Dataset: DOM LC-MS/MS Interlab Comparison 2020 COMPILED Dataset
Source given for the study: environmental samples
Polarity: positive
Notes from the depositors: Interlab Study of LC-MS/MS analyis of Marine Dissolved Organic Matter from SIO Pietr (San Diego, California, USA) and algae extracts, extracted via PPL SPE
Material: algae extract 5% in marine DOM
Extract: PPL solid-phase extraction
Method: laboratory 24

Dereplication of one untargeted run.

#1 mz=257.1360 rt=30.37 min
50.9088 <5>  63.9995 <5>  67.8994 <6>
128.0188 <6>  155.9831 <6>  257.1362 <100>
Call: No confident match or formula.

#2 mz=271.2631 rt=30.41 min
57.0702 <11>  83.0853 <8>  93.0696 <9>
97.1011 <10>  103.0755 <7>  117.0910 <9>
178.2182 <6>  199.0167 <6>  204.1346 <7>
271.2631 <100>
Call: Main product ions: 97.1011 C7H13+, 57.0702 C4H9+. Ion C17H35O2+, likely [M+H]+ of C17H34O2; structure open. Class: Fatty Acyls. (p = 1.00).
Chance of each structure for C17H34O2 [M+H]+: Methyl hexadecanoate, CCCCCCCCCCCCCCCC(=O)OC (7%); something else (93%)

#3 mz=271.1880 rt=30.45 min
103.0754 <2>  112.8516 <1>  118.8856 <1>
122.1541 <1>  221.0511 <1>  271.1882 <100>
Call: Unknown.

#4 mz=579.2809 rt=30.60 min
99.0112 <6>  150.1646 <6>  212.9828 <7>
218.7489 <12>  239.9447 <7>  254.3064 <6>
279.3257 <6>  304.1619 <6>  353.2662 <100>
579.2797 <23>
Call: No annotation.

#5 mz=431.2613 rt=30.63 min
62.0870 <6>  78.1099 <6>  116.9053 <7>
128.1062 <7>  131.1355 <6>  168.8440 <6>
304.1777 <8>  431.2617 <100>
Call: Not annotated.

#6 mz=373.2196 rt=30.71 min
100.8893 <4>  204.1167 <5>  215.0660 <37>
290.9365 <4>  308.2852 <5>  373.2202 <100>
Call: No annotation.

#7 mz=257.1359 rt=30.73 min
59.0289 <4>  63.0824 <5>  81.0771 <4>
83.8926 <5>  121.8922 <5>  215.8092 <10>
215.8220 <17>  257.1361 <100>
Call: No annotation.

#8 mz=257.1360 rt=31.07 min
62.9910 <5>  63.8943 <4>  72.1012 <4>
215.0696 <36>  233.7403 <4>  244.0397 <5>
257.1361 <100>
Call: Unassigned.

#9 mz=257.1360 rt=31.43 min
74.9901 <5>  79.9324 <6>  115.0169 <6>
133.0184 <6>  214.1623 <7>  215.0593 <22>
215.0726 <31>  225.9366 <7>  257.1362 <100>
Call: Unknown.

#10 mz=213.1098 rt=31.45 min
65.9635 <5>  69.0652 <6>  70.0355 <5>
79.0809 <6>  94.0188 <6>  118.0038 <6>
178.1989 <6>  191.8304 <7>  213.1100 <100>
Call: Unknown.

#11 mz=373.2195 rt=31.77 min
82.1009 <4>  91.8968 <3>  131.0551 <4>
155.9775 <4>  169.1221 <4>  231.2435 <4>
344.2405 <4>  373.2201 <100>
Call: Unassigned.

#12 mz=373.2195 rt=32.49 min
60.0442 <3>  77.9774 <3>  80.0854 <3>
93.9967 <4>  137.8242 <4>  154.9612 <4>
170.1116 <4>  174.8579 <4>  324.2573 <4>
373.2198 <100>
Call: Unassigned.

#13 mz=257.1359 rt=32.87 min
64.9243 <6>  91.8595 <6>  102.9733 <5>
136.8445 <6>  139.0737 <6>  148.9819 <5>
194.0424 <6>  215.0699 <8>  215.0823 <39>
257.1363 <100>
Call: No confident match or formula.

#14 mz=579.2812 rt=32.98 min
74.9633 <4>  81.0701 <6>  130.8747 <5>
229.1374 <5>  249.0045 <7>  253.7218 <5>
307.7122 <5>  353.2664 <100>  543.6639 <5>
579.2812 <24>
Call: No confident match or formula.

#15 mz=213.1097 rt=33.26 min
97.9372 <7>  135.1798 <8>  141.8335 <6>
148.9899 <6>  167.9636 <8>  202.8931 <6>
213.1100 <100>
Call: Not annotated.

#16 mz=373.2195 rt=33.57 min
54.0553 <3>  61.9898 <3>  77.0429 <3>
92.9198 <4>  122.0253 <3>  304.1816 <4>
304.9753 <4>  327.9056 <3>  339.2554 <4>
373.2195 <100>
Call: No confident match or formula.

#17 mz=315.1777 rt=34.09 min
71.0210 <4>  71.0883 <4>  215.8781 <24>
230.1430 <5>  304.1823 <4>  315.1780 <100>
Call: Not annotated.

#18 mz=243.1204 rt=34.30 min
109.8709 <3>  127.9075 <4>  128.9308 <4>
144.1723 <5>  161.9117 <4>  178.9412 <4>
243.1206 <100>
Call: No annotation.

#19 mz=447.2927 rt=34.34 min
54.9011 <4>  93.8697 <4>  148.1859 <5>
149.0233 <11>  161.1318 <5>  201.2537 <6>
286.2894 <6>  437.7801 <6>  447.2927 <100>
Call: No annotation.

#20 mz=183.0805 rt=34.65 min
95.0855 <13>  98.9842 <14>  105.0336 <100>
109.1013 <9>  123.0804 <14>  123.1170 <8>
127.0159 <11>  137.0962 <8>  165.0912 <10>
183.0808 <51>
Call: Ion C13H11O+, likely [M+H]+ of C13H10O; structure open. (p = 0.98).
Chance of each structure for C13H10O [M+H]+: Benzophenone, O=C(c1ccccc1)c1ccccc1 (36%); something else (64%)

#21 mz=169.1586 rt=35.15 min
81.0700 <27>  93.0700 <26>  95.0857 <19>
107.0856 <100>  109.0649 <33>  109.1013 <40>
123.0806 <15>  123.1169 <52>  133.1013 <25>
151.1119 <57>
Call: Main product ions: 123.1169 C9H15+, 109.1013 C8H13+, 107.0856 C8H11+, 81.0700 C6H9+. Ion C11H21O+, likely [M+H]+ of C11H20O; structure open. (p = 0.90)

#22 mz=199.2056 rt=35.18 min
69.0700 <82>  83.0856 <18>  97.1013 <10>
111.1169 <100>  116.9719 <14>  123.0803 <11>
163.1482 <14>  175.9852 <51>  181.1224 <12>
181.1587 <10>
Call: Assigned ions: 111.1169 C8H15+, 97.1013 C7H13+, 83.0856 C6H11+, 69.0700 C5H9+. Ion C13H27O+, likely [M+H]+ of C13H26O; structure open. (p = 0.95)

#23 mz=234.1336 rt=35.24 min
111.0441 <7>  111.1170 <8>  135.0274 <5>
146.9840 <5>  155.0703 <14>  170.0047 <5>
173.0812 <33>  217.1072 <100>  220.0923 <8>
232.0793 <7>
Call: Lactone G (AA-DEG), O=C1CCCCC(=O)OCCOCCO1 or a close isomer (C10H16O5, [M+NH4]+). (p = 0.91).
Chance of each structure for C10H16O5 [M+NH4]+: Lactone G (AA-DEG), O=C1CCCCC(=O)OCCOCCO1 (45%); something else (55%)

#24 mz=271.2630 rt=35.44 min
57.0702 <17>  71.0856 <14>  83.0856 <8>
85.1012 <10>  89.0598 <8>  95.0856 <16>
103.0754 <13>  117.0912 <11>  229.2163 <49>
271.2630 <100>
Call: Ion C17H35O2+, likely [M+H]+ of C17H34O2; structure open. (p = 0.93).
Chance of each structure for C17H34O2 [M+H]+: Isopropyl myristate, CCCCCCCCCCCCCC(=O)OC(C)C (25%); Propyl tetradecanoate, CCCCCCCCCCCCCC(=O)OCCC (6%); something else (69%)

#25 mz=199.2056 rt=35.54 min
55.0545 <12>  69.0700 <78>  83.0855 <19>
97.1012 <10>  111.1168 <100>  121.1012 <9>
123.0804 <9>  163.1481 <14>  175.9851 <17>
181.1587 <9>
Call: Ion C13H27O+, likely [M+H]+ of C13H26O; structure open. (p = 0.96)

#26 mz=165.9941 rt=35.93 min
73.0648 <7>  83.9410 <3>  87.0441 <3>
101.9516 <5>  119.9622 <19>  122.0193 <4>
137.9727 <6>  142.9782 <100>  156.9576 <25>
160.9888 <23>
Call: No annotation.

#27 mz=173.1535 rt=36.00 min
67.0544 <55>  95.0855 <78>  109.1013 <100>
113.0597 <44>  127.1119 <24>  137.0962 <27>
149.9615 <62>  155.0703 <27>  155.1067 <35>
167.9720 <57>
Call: Ion C10H21O2+, likely [M+H]+ of C10H20O2; structure open. (p = 0.95)

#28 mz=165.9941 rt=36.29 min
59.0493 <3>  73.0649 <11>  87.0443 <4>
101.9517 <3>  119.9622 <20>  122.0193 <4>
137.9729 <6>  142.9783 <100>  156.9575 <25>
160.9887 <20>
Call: Unassigned.

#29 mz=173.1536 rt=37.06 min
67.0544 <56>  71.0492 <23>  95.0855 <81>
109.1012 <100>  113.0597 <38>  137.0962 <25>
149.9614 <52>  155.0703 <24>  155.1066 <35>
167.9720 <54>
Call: Ion C10H21O2+, likely [M+H]+ of C10H20O2; structure open. (p = 0.95)
